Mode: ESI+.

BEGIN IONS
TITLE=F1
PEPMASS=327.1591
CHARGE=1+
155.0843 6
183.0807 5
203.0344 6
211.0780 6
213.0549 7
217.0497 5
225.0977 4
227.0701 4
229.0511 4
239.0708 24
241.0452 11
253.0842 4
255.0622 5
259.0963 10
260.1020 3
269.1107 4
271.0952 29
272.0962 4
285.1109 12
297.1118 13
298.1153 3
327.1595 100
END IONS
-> Likely formula C20H22O4 ([M+H]+, ion C20H23O4+). (p = 0.97). Retention 508 s.
Peak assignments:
183.0807 C13H11O+
203.0344 C11H7O4+
213.0549 C13H9O3+
217.0497 C12H9O4+
227.0701 C14H11O3+
239.0708 C15H11O3+
259.0963 C15H15O4+
271.0952 C16H15O4+
285.1109 C17H17O4+
297.1118 C18H17O4+
327.1595 C20H23O4+ precursor
Candidates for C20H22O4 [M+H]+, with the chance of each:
0.29 Dentatin, C=CC(C)(C)c1c2c(c(OC)c3ccc(=O)oc13)C=CC(C)(C)O2
0.17 C=CC(C)(C)c1c(OC)c2c(c3ccc(=O)oc13)OC(C)(C)C=C2
0.54 none of these

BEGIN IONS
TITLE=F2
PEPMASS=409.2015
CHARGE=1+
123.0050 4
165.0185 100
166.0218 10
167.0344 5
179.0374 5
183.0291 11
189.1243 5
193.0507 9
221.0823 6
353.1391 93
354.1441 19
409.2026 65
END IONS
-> Likely formula C25H28O5 ([M+H]+, ion C25H29O5+). Likely class: Flavonoids. (p = 0.94). Retention 443 s.
Peak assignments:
165.0185 C8H5O4+
167.0344 C8H7O4+
183.0291 C8H7O5+
353.1391 C21H21O5+
409.2026 C25H29O5+ precursor
Candidates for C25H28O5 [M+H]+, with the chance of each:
0.15 CC(C)=CCc1cc(C2COc3cc(O)c(CC=C(C)C)c(O)c3C2=O)ccc1O
0.07 Euchrenone a16, CC(C)=CCc1c(O)cc(O)c2c1OC(c1ccc3c(c1)CCC(C)(C)O3)CC2=O
0.07 Euchrestaflavanone A, CC(C)=CCc1cc(C2CC(=O)c3c(O)cc(O)c(CC=C(C)C)c3O2)ccc1O
0.71 none of these

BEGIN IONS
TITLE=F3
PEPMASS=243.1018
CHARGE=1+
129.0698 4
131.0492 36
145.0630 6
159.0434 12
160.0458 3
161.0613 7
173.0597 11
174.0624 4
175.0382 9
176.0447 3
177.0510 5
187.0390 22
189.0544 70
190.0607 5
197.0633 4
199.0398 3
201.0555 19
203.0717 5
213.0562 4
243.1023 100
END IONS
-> Composition C15H15O3+; not identified further. Likely class: Coumarins and derivatives. (p = 1.00). Retention 429 s.
Peak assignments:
129.0698 C10H9+
131.0492 C9H7O+
159.0434 C10H7O2+
173.0597 C11H9O2+
175.0382 C10H7O3+
187.0390 C11H7O3+
189.0544 C11H9O3+
199.0398 C12H7O3+
243.1023 C15H15O3+ precursor

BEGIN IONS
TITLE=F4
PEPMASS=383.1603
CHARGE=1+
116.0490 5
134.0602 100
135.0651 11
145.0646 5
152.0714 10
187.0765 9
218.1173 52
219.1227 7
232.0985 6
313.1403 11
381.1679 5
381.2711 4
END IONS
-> Likely formula C21H22N2O5 ([M+H]+, ion C21H23N2O5+). (p = 0.92). Retention 435 s.
Peak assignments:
116.0490 C8H6N+
134.0602 C8H8NO+
145.0646 C10H9O+
152.0714 C8H10NO2+
218.1173 C13H16NO2+

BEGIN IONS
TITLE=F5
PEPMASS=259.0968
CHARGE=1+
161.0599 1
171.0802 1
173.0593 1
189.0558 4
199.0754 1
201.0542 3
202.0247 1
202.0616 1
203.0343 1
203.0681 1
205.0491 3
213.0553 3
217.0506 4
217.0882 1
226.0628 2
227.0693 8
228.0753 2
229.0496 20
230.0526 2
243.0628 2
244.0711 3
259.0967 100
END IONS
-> Composition C15H15O4+; not identified further. Likely class: Coumarins and derivatives. (p = 1.00). Retention 444 s.
Peak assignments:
161.0599 C10H9O2+
171.0802 C12H11O+
173.0593 C11H9O2+
199.0754 C13H11O2+
201.0542 C12H9O3+
203.0343 C11H7O4+
205.0491 C11H9O4+
213.0553 C13H9O3+
227.0693 C14H11O3+
229.0496 C13H9O4+
259.0967 C15H15O4+ precursor

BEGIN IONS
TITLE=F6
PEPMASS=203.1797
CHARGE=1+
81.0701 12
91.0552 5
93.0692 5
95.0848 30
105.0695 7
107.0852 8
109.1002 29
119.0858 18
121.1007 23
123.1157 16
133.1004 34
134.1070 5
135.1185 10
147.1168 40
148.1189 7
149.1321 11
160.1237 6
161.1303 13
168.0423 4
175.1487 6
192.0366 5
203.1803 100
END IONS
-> Composition C15H23+; not identified further. (p = 1.00). Retention 440 s.
Peak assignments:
81.0701 C6H9+
93.0692 C7H9+
95.0848 C7H11+
105.0695 C8H9+
107.0852 C8H11+
109.1002 C8H13+
119.0858 C9H11+
121.1007 C9H13+
133.1004 C10H13+
147.1168 C11H15+
149.1321 C11H17+
160.1237 C12H16+•
175.1487 C13H19+
203.1803 C15H23+ precursor

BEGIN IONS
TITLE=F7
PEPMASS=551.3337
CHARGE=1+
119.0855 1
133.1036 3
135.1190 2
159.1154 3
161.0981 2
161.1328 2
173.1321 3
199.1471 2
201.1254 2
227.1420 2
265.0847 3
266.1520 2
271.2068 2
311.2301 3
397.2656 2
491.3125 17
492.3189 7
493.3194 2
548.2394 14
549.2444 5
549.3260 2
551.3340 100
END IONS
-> Composition C32H48NaO6+; not identified further. (p = 0.91). Retention 451 s.
Peak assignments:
119.0855 C9H11+
161.1328 C12H17+
173.1321 C13H17+
199.1471 C15H19+
201.1254 C12H18NaO+
227.1420 C16H19O+
265.0847 C17H13O3+
491.3125 C30H44NaO4+
492.3189 C30H45NaO4+•
551.3340 C32H48NaO6+ precursor
Candidates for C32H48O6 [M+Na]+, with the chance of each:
0.14 Ganoderic acid V, CC(=O)OC1CC(C(C)CCC=C(C)C(=O)O)C2(C)CCC3=C(C(O)CC4C(C)(C)C(=O)CCC34C)C12C
0.86 none of these

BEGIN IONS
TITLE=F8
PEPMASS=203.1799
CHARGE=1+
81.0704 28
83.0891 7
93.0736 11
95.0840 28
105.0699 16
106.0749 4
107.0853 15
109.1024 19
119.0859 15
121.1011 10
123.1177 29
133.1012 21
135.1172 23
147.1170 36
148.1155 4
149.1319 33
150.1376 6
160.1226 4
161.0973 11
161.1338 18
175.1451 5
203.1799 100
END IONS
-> Composition C15H23+; not identified further. (p = 1.00). Retention 444 s.
Peak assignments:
81.0704 C6H9+
105.0699 C8H9+
107.0853 C8H11+
119.0859 C9H11+
121.1011 C9H13+
123.1177 C9H15+
133.1012 C10H13+
135.1172 C10H15+
147.1170 C11H15+
149.1319 C11H17+
203.1799 C15H23+ precursor

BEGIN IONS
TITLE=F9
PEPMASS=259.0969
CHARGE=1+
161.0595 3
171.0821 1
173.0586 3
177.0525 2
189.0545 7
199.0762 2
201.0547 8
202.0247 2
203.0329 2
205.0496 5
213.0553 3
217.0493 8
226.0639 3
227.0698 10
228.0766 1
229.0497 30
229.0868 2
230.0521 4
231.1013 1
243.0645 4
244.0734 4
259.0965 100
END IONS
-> Composition C15H15O4+; not identified further. Likely class: Coumarins and derivatives. (p = 1.00). Retention 509 s.
Peak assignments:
161.0595 C10H9O2+
173.0586 C11H9O2+
189.0545 C11H9O3+
201.0547 C12H9O3+
203.0329 C11H7O4+
205.0496 C11H9O4+
213.0553 C13H9O3+
217.0493 C12H9O4+
227.0698 C14H11O3+
229.0497 C13H9O4+
231.1013 C14H15O3+
243.0645 C14H11O4+
244.0734 C14H12O4+•
259.0965 C15H15O4+ precursor

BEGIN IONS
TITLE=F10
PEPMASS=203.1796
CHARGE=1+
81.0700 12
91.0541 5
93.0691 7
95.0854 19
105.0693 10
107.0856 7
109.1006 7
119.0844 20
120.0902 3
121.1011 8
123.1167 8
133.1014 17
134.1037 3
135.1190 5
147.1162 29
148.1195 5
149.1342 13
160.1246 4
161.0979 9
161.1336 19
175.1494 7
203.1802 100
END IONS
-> Composition C15H23+; not identified further. (p = 1.00). Retention 442 s.
Peak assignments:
81.0700 C6H9+
91.0541 C7H7+
93.0691 C7H9+
95.0854 C7H11+
105.0693 C8H9+
107.0856 C8H11+
109.1006 C8H13+
121.1011 C9H13+
123.1167 C9H15+
133.1014 C10H13+
147.1162 C11H15+
160.1246 C12H16+•
203.1802 C15H23+ precursor

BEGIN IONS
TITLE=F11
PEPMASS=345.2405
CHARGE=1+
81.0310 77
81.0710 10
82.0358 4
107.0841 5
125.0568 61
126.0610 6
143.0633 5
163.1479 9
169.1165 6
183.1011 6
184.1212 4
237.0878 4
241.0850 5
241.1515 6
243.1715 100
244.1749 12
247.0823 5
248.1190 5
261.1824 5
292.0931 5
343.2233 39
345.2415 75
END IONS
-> Composition C20H34NaO3+; not identified further. (p = 0.94). Retention 469 s.
Peak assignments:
81.0310 C3H6NaO+
125.0568 C5H10NaO2+
163.1479 C12H19+
183.1011 C10H15O3+
243.1715 C15H24NaO+
261.1824 C15H26NaO2+
345.2415 C20H34NaO3+ precursor
Candidates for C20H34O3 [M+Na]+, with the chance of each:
0.06 CC(C)CC(=O)OC1CC(C)(C)C2CCC3(C)CC12CCC3O
0.06 CC(C)CC(=O)OC1CC2(C)OC(C)(C)C1CC1C(C)CCC12
0.04 CC1=CCC2(C)CCC(O)(C(C)C)C2C(OC(=O)CC(C)C)C1
0.84 none of these

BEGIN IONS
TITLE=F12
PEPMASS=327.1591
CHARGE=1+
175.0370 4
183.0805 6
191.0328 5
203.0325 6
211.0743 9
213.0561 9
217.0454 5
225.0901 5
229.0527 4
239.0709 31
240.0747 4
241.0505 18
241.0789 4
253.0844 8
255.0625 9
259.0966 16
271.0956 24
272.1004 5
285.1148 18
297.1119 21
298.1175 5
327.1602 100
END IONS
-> Likely formula C20H22O4 ([M+H]+, ion C20H23O4+). (p = 0.97). Retention 448 s.
Peak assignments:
183.0805 C13H11O+
191.0328 C10H7O4+
211.0743 C14H11O2+
225.0901 C15H13O2+
239.0709 C15H11O3+
259.0966 C15H15O4+
271.0956 C16H15O4+
297.1119 C18H17O4+
327.1602 C20H23O4+ precursor
Candidates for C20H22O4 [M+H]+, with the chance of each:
0.29 Dentatin, C=CC(C)(C)c1c2c(c(OC)c3ccc(=O)oc13)C=CC(C)(C)O2
0.17 C=CC(C)(C)c1c(OC)c2c(c3ccc(=O)oc13)OC(C)(C)C=C2
0.54 none of these

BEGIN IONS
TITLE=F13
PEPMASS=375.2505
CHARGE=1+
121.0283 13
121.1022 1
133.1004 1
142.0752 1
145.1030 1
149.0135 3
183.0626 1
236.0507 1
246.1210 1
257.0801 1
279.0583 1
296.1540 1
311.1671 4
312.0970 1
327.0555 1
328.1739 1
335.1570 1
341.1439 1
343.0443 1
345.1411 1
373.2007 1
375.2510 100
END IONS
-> Lipid MG 18:3 (C21H36O4, [M+Na]+); chains and positions are not fixed. Another ion of the same compound would help confirm this. (p = 0.93). Retention 491 s.
Peak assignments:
121.0283 C7H5O2+
133.1004 C10H13+
183.0626 C7H12NaO4+
375.2510 C21H36NaO4+ precursor

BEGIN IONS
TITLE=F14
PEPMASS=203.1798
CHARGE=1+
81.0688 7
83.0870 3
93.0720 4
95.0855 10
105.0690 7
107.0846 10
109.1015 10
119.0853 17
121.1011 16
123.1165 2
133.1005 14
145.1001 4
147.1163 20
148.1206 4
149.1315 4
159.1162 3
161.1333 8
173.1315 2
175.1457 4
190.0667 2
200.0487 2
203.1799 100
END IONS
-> Composition C15H23+; not identified further. (p = 1.00). Retention 469 s.
Peak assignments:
95.0855 C7H11+
105.0690 C8H9+
107.0846 C8H11+
109.1015 C8H13+
119.0853 C9H11+
121.1011 C9H13+
123.1165 C9H15+
133.1005 C10H13+
145.1001 C11H13+
147.1163 C11H15+
149.1315 C11H17+
159.1162 C12H15+
161.1333 C12H17+
173.1315 C13H17+
203.1799 C15H23+ precursor

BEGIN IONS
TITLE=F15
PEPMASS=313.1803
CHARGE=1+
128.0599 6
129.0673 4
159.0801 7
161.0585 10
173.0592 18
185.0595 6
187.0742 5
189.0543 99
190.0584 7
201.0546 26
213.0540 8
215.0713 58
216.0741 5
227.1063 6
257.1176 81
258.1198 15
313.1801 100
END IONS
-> Likely formula C20H24O3 ([M+H]+, ion C20H25O3+). (p = 0.95). Retention 507 s.
Peak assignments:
159.0801 C11H11O+
173.0592 C11H9O2+
185.0595 C12H9O2+
189.0543 C11H9O3+
201.0546 C12H9O3+
213.0540 C13H9O3+
227.1063 C15H15O2+
257.1176 C16H17O3+
313.1801 C20H25O3+ precursor

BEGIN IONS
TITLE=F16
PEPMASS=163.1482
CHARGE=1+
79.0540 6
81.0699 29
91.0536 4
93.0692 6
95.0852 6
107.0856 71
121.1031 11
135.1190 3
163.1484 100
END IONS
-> Composition C12H19+; not identified further. (p = 1.00). Retention 470 s.
Peak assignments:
79.0540 C6H7+
81.0699 C6H9+
91.0536 C7H7+
93.0692 C7H9+
95.0852 C7H11+
107.0856 C8H11+
163.1484 C12H19+ precursor

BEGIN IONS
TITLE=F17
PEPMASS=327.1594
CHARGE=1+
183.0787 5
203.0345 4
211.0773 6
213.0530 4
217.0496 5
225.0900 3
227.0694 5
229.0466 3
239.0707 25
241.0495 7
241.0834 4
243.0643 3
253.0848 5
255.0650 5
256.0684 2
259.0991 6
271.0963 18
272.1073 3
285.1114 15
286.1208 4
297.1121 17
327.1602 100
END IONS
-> Likely formula C20H22O4 ([M+H]+, ion C20H23O4+). (p = 0.97). Retention 449 s.
Peak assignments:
203.0345 C11H7O4+
217.0496 C12H9O4+
225.0900 C15H13O2+
227.0694 C14H11O3+
239.0707 C15H11O3+
241.0495 C14H9O4+
243.0643 C14H11O4+
253.0848 C16H13O3+
255.0650 C15H11O4+
271.0963 C16H15O4+
285.1114 C17H17O4+
297.1121 C18H17O4+
327.1602 C20H23O4+ precursor
Candidates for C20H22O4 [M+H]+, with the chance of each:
0.29 Dentatin, C=CC(C)(C)c1c2c(c(OC)c3ccc(=O)oc13)C=CC(C)(C)O2
0.17 C=CC(C)(C)c1c(OC)c2c(c3ccc(=O)oc13)OC(C)(C)C=C2
0.54 none of these

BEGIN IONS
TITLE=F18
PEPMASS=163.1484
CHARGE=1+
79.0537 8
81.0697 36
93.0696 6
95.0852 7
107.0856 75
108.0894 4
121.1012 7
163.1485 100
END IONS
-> Composition C12H19+; not identified further. (p = 1.00). Retention 472 s.
Peak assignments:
79.0537 C6H7+
81.0697 C6H9+
93.0696 C7H9+
95.0852 C7H11+
107.0856 C8H11+
121.1012 C9H13+
163.1485 C12H19+ precursor

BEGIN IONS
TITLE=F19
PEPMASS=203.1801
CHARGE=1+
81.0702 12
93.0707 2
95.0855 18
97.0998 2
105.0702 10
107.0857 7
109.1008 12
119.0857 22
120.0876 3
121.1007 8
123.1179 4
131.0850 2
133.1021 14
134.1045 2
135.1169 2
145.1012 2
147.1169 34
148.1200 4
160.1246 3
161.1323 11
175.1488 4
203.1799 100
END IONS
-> Composition C15H23+; not identified further. (p = 1.00). Retention 471 s.
Peak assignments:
81.0702 C6H9+
93.0707 C7H9+
95.0855 C7H11+
105.0702 C8H9+
107.0857 C8H11+
109.1008 C8H13+
119.0857 C9H11+
121.1007 C9H13+
131.0850 C10H11+
135.1169 C10H15+
145.1012 C11H13+
147.1169 C11H15+
161.1323 C12H17+
175.1488 C13H19+
203.1799 C15H23+ precursor

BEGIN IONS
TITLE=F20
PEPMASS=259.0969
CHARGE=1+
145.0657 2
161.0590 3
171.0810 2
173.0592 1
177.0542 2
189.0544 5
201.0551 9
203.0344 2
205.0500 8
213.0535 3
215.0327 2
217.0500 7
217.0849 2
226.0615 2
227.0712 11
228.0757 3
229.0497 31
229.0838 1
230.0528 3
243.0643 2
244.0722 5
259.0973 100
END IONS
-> Likely formula C15H14O4 ([M+H]+, ion C15H15O4+). Likely class: Coumarins and derivatives. (p = 0.91). Retention 442 s.
Peak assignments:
161.0590 C10H9O2+
171.0810 C12H11O+
173.0592 C11H9O2+
177.0542 C10H9O3+
189.0544 C11H9O3+
201.0551 C12H9O3+
203.0344 C11H7O4+
205.0500 C11H9O4+
213.0535 C13H9O3+
215.0327 C12H7O4+
217.0500 C12H9O4+
217.0849 C13H13O3+
229.0497 C13H9O4+
243.0643 C14H11O4+
244.0722 C14H12O4+•
259.0973 C15H15O4+ precursor
Candidates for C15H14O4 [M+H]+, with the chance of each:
0.24 Xanthoxyletin, COc1c2c(cc3oc(=O)ccc13)OC(C)(C)C=C2
0.07 5-Methoxyseselin, COc1cc2c(c3oc(=O)ccc13)C=CC(C)(C)O2
0.69 none of these

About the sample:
Source: Citrus sinensis
MS platform: maXis 4G
Preparation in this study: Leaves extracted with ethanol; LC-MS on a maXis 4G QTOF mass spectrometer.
Material: leaf
Method: maXis 4G LC-MS
Extract: ethanol
Study: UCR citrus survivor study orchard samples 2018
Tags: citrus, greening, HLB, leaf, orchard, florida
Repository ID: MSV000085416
